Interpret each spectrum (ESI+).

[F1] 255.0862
>25%: 127.0392 [C6H7O3+]
5-25%: 123.0441 [C7H7O2+],129.0548 [C6H9O3+],153.0544 [C8H9O3+],163.0758 [C10H11O2+],195.0658 [C10H11O4+],223.8597,237.0752,255.0851 [C12H15O6+ precursor]
<5%: 81.0340 [C5H5O+]
Result: Likely formula C12H14O6 ([M+H]+, ion C12H15O6+). (p = 0.92). Retention 0.6 min.

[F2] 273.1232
>25%: 255.1127 [C15H15N2O2+],273.1233 [C15H17N2O3+ precursor]
5-25%: 51.9186,74.9831,195.0912 [C13H11N2+],209.1075 [C14H13N2+],215.2384,237.1020 [C15H13N2O+]
Result: Likely formula C15H16N2O3 ([M+H]+, ion C15H17N2O3+). (p = 0.94). Retention 1.1 min.
Structure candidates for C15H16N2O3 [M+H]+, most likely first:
  19% OCC(O)C(O)Cc1nccc2c1[nH]c1ccccc12 (in silico)
  4% 4-(9H-Pyrido[3,4-b]indol-1-yl)-1,2,4-butanetriol, OCC(O)CC(O)c1nccc2c1[nH]c1ccccc12
  77% none of these

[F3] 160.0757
>25%: 132.0807 [C9H10N+],160.0757 [C10H10NO+ precursor]
5-25%: 118.0655 [C8H8N+],132.0446 [C8H6NO+],142.0650 [C10H8N+]
<5%: 55.9351,56.9356,109.8681,115.0539 [C9H7+],129.9533
Result: The ion is C10H10NO+. (p = 1.00). Retention 1.8 min.

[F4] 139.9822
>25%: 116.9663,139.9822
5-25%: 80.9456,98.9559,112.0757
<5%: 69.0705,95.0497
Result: Unassigned. Retention 2.0 min.

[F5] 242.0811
>25%: 196.0756 [C13H10NO+],224.0705 [C14H10NO2+],242.0802 [C14H12NO3+ precursor]
5-25%: 187.2091
<5%: 108.9704,201.1494,237.0938
Result: Likely formula C14H11NO3 ([M+H]+, ion C14H12NO3+). (p = 0.82). Retention 2.1 min.

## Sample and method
Organisms in the study include: Botrytis cinerea, Bacillus subtilis
Acquired on: Q Exactive HF
Preparation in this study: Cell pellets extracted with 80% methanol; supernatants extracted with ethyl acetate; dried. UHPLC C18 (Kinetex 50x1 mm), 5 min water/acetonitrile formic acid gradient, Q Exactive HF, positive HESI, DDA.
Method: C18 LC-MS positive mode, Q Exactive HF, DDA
Project: Botrytis-Bacillus - Interaction
